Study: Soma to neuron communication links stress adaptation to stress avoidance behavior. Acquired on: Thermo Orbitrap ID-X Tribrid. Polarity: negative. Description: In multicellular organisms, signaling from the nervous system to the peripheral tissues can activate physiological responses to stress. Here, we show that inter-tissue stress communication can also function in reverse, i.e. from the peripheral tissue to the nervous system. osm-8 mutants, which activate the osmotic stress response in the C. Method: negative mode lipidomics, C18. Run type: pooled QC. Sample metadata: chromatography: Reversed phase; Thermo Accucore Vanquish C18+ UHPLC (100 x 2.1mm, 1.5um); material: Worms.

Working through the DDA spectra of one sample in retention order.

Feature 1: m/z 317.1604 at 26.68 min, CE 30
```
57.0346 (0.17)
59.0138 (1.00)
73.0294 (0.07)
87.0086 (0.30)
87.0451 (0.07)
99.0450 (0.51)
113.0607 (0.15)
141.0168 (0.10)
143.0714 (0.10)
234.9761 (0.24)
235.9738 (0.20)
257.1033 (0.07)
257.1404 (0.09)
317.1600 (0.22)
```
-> Tentative composition C15H25O7-. Estimated probability 0.84.
Peak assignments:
  m/z 317.1600 precursor
  m/z 257.1404 C13H21O5- (loss of C2H4O2)
  m/z 257.1033 C12H17O6- (loss of C3H8O)
  m/z 143.0714 C7H11O3- (loss of C8H14O4)
  m/z 113.0607 C6H9O2-
  m/z 99.0450 C5H7O2-
  m/z 87.0451 C4H7O2-
  m/z 87.0086 C3H3O3-
  m/z 73.0294 C3H5O2-
  m/z 59.0138 C2H3O2-
  m/z 57.0346 C3H5O-

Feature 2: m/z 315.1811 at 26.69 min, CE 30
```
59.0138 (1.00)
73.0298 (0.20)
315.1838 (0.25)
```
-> Composition C16H27O6-; not identified further. Estimated probability 0.97.
Peak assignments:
  m/z 315.1838 precursor
  m/z 73.0298 C3H5O2-
  m/z 59.0138 C2H3O2-

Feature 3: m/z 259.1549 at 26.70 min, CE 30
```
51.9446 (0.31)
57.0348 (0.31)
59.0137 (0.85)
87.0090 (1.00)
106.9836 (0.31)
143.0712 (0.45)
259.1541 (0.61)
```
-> Composition C13H23O5-; not identified further. Estimated probability 0.99.
Peak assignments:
  m/z 259.1541 precursor
  m/z 143.0712 C7H11O3- (loss of C6H12O2)
  m/z 87.0090 C3H3O3- (loss of C10H20O2)
  m/z 59.0137 C2H3O2-
  m/z 57.0348 C3H5O-

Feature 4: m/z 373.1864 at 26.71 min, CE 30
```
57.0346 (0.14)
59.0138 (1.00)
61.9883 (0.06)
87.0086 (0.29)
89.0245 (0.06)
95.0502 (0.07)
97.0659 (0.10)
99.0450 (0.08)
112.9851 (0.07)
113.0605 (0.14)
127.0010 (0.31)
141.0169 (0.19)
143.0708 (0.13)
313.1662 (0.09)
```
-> Composition C18H29O8-; not identified further. Estimated probability 1.00.
Peak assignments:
  m/z 313.1662 C16H25O6- (loss of C2H4O2)
  m/z 143.0708 C7H11O3-
  m/z 113.0605 C6H9O2-
  m/z 99.0450 C5H7O2-
  m/z 97.0659 C6H9O-
  m/z 95.0502 C6H7O-
  m/z 89.0245 C3H5O3-
  m/z 87.0086 C3H3O3-
  m/z 59.0138 C2H3O2-
  m/z 57.0346 C3H5O-

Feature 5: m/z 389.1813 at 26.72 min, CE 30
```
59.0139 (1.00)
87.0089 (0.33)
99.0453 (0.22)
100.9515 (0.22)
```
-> Composition C18H29O9-; not identified further. Estimated probability 0.98.
Peak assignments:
  m/z 99.0453 C5H7O2-
  m/z 87.0089 C3H3O3-
  m/z 59.0139 C2H3O2-

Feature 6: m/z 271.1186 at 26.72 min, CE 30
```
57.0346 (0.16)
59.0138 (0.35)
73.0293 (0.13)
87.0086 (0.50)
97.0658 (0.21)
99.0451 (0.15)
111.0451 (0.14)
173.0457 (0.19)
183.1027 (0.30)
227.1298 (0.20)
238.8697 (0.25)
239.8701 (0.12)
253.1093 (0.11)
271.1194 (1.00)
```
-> Composition C13H19O6-; not identified further. Estimated probability 0.98.
Peak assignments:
  m/z 271.1194 precursor
  m/z 227.1298 C12H19O4- (loss of CO2)
  m/z 183.1027 C10H15O3- (loss of C3H4O3)
  m/z 173.0457 C7H9O5- (loss of C6H10O)
  m/z 111.0451 C6H7O2- (loss of C7H12O4)
  m/z 99.0451 C5H7O2- (loss of C8H12O4)
  m/z 97.0658 C6H9O- (loss of C7H10O5)
  m/z 87.0086 C3H3O3- (loss of C10H16O3)
  m/z 73.0293 C3H5O2- (loss of C10H14O4)
  m/z 59.0138 C2H3O2-
  m/z 57.0346 C3H5O-

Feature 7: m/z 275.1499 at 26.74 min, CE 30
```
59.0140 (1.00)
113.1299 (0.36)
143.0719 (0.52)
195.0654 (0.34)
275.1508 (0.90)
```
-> Composition C13H23O6-; not identified further. Estimated probability 0.97.
Peak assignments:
  m/z 275.1508 precursor
  m/z 195.0654 C10H11O4- (loss of C3H12O2)
  m/z 143.0719 C7H11O3- (loss of C6H12O3)
  m/z 59.0140 C2H3O2-

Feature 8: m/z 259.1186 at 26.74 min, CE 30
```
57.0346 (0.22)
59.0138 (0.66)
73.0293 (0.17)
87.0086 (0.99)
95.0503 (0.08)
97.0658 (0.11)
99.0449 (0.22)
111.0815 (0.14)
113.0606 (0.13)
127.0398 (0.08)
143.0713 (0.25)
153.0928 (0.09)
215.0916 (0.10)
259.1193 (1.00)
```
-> Composition C12H19O6-; not identified further. Estimated probability 1.00.
Peak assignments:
  m/z 259.1193 precursor
  m/z 215.0916 C10H15O5- (loss of C2H4O)
  m/z 153.0928 C9H13O2- (loss of C3H6O4)
  m/z 143.0713 C7H11O3- (loss of C5H8O3)
  m/z 127.0398 C6H7O3- (loss of C6H12O3)
  m/z 113.0606 C6H9O2- (loss of C6H10O4)
  m/z 111.0815 C7H11O- (loss of C5H8O5)
  m/z 99.0449 C5H7O2- (loss of C7H12O4)
  m/z 97.0658 C6H9O- (loss of C6H10O5)
  m/z 95.0503 C6H7O- (loss of C6H12O5)
  m/z 87.0086 C3H3O3- (loss of C9H16O3)
  m/z 73.0293 C3H5O2- (loss of C9H14O4)
  m/z 59.0138 C2H3O2-
  m/z 57.0346 C3H5O-

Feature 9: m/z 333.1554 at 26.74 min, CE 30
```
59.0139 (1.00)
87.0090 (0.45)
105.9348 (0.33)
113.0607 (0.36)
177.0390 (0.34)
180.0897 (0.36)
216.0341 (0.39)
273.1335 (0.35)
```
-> Composition C15H25O8-; not identified further. Estimated probability 0.98.
Peak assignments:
  m/z 273.1335 C13H21O6- (loss of C2H4O2)
  m/z 113.0607 C6H9O2-
  m/z 87.0090 C3H3O3-
  m/z 59.0139 C2H3O2-

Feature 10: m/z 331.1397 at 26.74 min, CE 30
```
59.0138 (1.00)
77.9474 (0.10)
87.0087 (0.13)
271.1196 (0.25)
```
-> Composition C15H23O8-; not identified further. Estimated probability 0.99.
Peak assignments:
  m/z 271.1196 C13H19O6- (loss of C2H4O2)
  m/z 87.0087 C3H3O3-
  m/z 59.0138 C2H3O2-

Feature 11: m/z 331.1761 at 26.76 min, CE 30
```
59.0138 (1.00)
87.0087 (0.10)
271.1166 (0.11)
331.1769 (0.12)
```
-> Composition C16H27O7-; not identified further. Estimated probability 0.98.
Peak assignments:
  m/z 331.1769 precursor
  m/z 87.0087 C3H3O3-
  m/z 59.0138 C2H3O2-

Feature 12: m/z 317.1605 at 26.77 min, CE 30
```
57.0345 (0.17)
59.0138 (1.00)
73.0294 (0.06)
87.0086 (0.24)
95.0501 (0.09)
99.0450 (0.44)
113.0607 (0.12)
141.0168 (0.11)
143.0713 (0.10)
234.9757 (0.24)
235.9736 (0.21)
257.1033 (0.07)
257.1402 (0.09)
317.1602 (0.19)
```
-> Tentative composition C15H25O7-. Estimated probability 0.84.
Peak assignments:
  m/z 317.1602 precursor
  m/z 257.1402 C13H21O5- (loss of C2H4O2)
  m/z 257.1033 C12H17O6- (loss of C3H8O)
  m/z 143.0713 C7H11O3- (loss of C8H14O4)
  m/z 113.0607 C6H9O2-
  m/z 99.0450 C5H7O2-
  m/z 95.0501 C6H7O-
  m/z 87.0086 C3H3O3-
  m/z 73.0294 C3H5O2-
  m/z 59.0138 C2H3O2-
  m/z 57.0345 C3H5O-

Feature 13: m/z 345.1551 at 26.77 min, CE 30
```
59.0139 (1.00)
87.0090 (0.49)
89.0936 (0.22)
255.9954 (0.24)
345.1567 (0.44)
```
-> Composition C16H25O8-; not identified further. Estimated probability 0.91.
Peak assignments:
  m/z 345.1567 precursor
  m/z 87.0090 C3H3O3-
  m/z 59.0139 C2H3O2-

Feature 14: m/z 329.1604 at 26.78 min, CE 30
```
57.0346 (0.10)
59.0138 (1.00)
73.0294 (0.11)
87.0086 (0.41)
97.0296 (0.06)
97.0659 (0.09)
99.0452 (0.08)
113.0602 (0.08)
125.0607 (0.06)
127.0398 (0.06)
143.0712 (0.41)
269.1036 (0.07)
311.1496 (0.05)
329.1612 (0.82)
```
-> Composition C16H25O7-; not identified further. Estimated probability 0.98.
Peak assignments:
  m/z 329.1612 precursor
  m/z 311.1496 C16H23O6- (loss of H2O)
  m/z 269.1036 C13H17O6- (loss of C3H8O)
  m/z 143.0712 C7H11O3- (loss of C9H14O4)
  m/z 127.0398 C6H7O3-
  m/z 125.0607 C7H9O2-
  m/z 113.0602 C6H9O2-
  m/z 99.0452 C5H7O2-
  m/z 97.0659 C6H9O-
  m/z 97.0296 C5H5O2-
  m/z 87.0086 C3H3O3-
  m/z 73.0294 C3H5O2-
  m/z 59.0138 C2H3O2-
  m/z 57.0346 C3H5O-

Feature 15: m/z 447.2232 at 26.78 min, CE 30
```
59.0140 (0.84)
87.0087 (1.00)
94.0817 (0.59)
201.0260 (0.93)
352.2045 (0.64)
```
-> Composition C21H35O10-; not identified further. Estimated probability 0.91.
Peak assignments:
  m/z 201.0260 C4H9O9-
  m/z 87.0087 C3H3O3-
  m/z 59.0140 C2H3O2-

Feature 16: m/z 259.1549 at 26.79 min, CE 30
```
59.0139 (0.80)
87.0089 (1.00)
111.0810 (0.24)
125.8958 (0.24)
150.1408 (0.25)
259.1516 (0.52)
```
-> Composition C13H23O5-; not identified further. Estimated probability 0.91.
Peak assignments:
  m/z 111.0810 C7H11O- (loss of C6H12O4)
  m/z 87.0089 C3H3O3- (loss of C10H20O2)
  m/z 59.0139 C2H3O2-

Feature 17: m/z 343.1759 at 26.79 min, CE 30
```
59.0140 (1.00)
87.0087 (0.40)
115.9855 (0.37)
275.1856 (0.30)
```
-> Composition C17H27O7-; not identified further. Estimated probability 0.95.
Peak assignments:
  m/z 87.0087 C3H3O3-
  m/z 59.0140 C2H3O2-

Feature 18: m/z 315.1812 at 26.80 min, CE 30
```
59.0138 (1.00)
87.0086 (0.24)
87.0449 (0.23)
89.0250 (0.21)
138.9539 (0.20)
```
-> Composition C16H27O6-; not identified further. Estimated probability 0.92.
Peak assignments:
  m/z 89.0250 C3H5O3-
  m/z 87.0449 C4H7O2-
  m/z 87.0086 C3H3O3-
  m/z 59.0138 C2H3O2-

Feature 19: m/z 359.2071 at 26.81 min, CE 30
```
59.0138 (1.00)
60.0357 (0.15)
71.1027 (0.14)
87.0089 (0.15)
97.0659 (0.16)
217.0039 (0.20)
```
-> Composition C18H31O7-; not identified further. Estimated probability 0.98.
Peak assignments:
  m/z 97.0659 C6H9O-
  m/z 87.0089 C3H3O3-
  m/z 59.0138 C2H3O2-

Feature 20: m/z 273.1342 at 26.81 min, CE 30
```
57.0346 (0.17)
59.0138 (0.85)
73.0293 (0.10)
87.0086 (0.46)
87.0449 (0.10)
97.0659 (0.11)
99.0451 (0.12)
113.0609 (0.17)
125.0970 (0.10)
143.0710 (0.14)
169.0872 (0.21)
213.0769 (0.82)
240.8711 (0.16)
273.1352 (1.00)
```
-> Composition C13H21O6-; not identified further. Estimated probability 1.00.
Peak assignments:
  m/z 273.1352 precursor
  m/z 213.0769 C10H13O5- (loss of C3H8O)
  m/z 169.0872 C9H13O3- (loss of C4H8O3)
  m/z 143.0710 C7H11O3- (loss of C6H10O3)
  m/z 125.0970 C8H13O- (loss of C5H8O5)
  m/z 113.0609 C6H9O2- (loss of C7H12O4)
  m/z 99.0451 C5H7O2- (loss of C8H14O4)
  m/z 97.0659 C6H9O- (loss of C7H12O5)
  m/z 87.0449 C4H7O2- (loss of C9H14O4)
  m/z 87.0086 C3H3O3- (loss of C10H18O3)
  m/z 73.0293 C3H5O2-
  m/z 59.0138 C2H3O2-
  m/z 57.0346 C3H5O-

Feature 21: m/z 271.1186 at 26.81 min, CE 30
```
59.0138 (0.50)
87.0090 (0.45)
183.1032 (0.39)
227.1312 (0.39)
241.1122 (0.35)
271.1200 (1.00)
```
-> Composition C13H19O6-; not identified further. Estimated probability 0.99.
Peak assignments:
  m/z 271.1200 precursor
  m/z 183.1032 C10H15O3- (loss of C3H4O3)
  m/z 87.0090 C3H3O3- (loss of C10H16O3)
  m/z 59.0138 C2H3O2-

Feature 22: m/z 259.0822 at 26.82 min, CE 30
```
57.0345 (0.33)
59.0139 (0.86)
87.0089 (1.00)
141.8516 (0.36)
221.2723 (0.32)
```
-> Composition C11H15O7-; not identified further. Estimated probability 0.90.
Peak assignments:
  m/z 87.0089 C3H3O3- (loss of C8H12O4)
  m/z 59.0139 C2H3O2-
  m/z 57.0345 C3H5O-

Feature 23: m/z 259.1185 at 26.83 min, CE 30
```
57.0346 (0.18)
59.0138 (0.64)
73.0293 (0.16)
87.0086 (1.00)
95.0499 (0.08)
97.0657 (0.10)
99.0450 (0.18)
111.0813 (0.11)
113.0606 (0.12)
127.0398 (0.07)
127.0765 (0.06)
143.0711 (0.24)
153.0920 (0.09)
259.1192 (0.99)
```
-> Composition C12H19O6-; not identified further. Estimated probability 1.00.
Peak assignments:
  m/z 259.1192 precursor
  m/z 153.0920 C9H13O2- (loss of C3H6O4)
  m/z 143.0711 C7H11O3- (loss of C5H8O3)
  m/z 127.0765 C7H11O2- (loss of C5H8O4)
  m/z 127.0398 C6H7O3- (loss of C6H12O3)
  m/z 113.0606 C6H9O2- (loss of C6H10O4)
  m/z 111.0813 C7H11O- (loss of C5H8O5)
  m/z 99.0450 C5H7O2- (loss of C7H12O4)
  m/z 97.0657 C6H9O- (loss of C6H10O5)
  m/z 95.0499 C6H7O- (loss of C6H12O5)
  m/z 87.0086 C3H3O3- (loss of C9H16O3)
  m/z 73.0293 C3H5O2- (loss of C9H14O4)
  m/z 59.0138 C2H3O2-
  m/z 57.0346 C3H5O-

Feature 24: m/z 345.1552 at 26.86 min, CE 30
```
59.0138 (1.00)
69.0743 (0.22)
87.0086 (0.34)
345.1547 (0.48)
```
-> Composition C16H25O8-; not identified further. Estimated probability 0.97.
Peak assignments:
  m/z 345.1547 precursor
  m/z 87.0086 C3H3O3-
  m/z 59.0138 C2H3O2-

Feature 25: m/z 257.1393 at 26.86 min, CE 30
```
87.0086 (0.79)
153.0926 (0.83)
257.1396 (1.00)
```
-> Composition C13H21O5-; not identified further. Estimated probability 0.95.
Peak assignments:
  m/z 257.1396 precursor
  m/z 153.0926 C9H13O2- (loss of C4H8O3)
  m/z 87.0086 C3H3O3- (loss of C10H18O2)

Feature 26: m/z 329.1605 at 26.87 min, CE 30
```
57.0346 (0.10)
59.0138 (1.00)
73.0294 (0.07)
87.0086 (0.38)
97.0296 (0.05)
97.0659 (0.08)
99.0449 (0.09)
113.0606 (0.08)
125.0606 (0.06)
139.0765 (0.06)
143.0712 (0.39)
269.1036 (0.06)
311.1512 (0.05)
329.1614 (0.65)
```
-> Composition C16H25O7-; not identified further. Estimated probability 0.98.
Peak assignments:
  m/z 329.1614 precursor
  m/z 269.1036 C13H17O6- (loss of C3H8O)
  m/z 143.0712 C7H11O3- (loss of C9H14O4)
  m/z 139.0765 C8H11O2- (loss of C8H14O5)
  m/z 125.0606 C7H9O2-
  m/z 113.0606 C6H9O2-
  m/z 99.0449 C5H7O2-
  m/z 97.0659 C6H9O-
  m/z 97.0296 C5H5O2-
  m/z 87.0086 C3H3O3-
  m/z 73.0294 C3H5O2-
  m/z 59.0138 C2H3O2-
  m/z 57.0346 C3H5O-

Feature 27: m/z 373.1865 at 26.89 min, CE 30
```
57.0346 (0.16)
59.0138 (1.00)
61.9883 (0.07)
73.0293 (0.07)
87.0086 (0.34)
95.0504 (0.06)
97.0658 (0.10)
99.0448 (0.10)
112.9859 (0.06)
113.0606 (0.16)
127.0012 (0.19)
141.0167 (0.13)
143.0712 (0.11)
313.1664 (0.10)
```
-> Composition C18H29O8-; not identified further. Estimated probability 0.95.
Peak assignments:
  m/z 313.1664 C16H25O6- (loss of C2H4O2)
  m/z 143.0712 C7H11O3-
  m/z 113.0606 C6H9O2-
  m/z 99.0448 C5H7O2-
  m/z 97.0658 C6H9O-
  m/z 95.0504 C6H7O-
  m/z 87.0086 C3H3O3-
  m/z 73.0293 C3H5O2-
  m/z 59.0138 C2H3O2-
  m/z 57.0346 C3H5O-

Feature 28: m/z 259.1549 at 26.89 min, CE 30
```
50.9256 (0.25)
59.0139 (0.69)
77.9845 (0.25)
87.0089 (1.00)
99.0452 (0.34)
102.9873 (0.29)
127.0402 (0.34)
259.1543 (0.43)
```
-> Composition C13H23O5-; not identified further. Estimated probability 1.00.
Peak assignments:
  m/z 259.1543 precursor
  m/z 127.0402 C6H7O3- (loss of C7H16O2)
  m/z 99.0452 C5H7O2- (loss of C8H16O3)
  m/z 87.0089 C3H3O3- (loss of C10H20O2)
  m/z 59.0139 C2H3O2-

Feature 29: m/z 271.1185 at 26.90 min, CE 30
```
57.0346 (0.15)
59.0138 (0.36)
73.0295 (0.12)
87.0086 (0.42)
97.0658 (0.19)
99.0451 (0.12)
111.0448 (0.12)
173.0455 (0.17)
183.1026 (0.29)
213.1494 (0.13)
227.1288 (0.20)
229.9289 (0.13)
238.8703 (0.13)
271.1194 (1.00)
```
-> Composition C13H19O6-; not identified further. Estimated probability 0.98.
Peak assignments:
  m/z 271.1194 precursor
  m/z 227.1288 C12H19O4- (loss of CO2)
  m/z 183.1026 C10H15O3- (loss of C3H4O3)
  m/z 173.0455 C7H9O5- (loss of C6H10O)
  m/z 111.0448 C6H7O2- (loss of C7H12O4)
  m/z 99.0451 C5H7O2- (loss of C8H12O4)
  m/z 97.0658 C6H9O- (loss of C7H10O5)
  m/z 87.0086 C3H3O3- (loss of C10H16O3)
  m/z 73.0295 C3H5O2- (loss of C10H14O4)
  m/z 59.0138 C2H3O2-
  m/z 57.0346 C3H5O-

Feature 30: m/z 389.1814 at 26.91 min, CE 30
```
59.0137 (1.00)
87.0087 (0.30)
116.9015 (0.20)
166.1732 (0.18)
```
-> Composition C18H29O9-; not identified further. Estimated probability 0.91.
Peak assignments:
  m/z 87.0087 C3H3O3-
  m/z 59.0137 C2H3O2-

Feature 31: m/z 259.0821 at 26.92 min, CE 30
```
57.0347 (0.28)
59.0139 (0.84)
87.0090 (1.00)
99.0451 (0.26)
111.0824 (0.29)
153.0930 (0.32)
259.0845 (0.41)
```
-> Composition C11H15O7-; not identified further. Estimated probability 0.99.
Peak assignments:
  m/z 259.0845 precursor
  m/z 153.0930 C9H13O2- (loss of C2H2O5)
  m/z 111.0824 C7H11O- (loss of C4H4O6)
  m/z 99.0451 C5H7O2- (loss of C6H8O5)
  m/z 87.0090 C3H3O3- (loss of C8H12O4)
  m/z 59.0139 C2H3O2-
  m/z 57.0347 C3H5O-

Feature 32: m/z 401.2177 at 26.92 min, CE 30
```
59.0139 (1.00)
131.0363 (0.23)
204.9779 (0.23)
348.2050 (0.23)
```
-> Composition C20H33O8-; not identified further. Estimated probability 0.98.
Peak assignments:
  m/z 59.0139 C2H3O2-

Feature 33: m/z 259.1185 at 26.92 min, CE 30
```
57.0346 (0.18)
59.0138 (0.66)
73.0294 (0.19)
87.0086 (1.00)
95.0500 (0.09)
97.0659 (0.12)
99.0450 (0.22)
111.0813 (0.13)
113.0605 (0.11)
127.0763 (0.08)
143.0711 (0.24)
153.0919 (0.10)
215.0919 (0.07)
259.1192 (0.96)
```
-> Composition C12H19O6-; not identified further. Estimated probability 1.00.
Peak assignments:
  m/z 259.1192 precursor
  m/z 215.0919 C10H15O5- (loss of C2H4O)
  m/z 153.0919 C9H13O2- (loss of C3H6O4)
  m/z 143.0711 C7H11O3- (loss of C5H8O3)
  m/z 127.0763 C7H11O2- (loss of C5H8O4)
  m/z 113.0605 C6H9O2- (loss of C6H10O4)
  m/z 111.0813 C7H11O- (loss of C5H8O5)
  m/z 99.0450 C5H7O2- (loss of C7H12O4)
  m/z 97.0659 C6H9O- (loss of C6H10O5)
  m/z 95.0500 C6H7O- (loss of C6H12O5)
  m/z 87.0086 C3H3O3- (loss of C9H16O3)
  m/z 73.0294 C3H5O2- (loss of C9H14O4)
  m/z 59.0138 C2H3O2-
  m/z 57.0346 C3H5O-
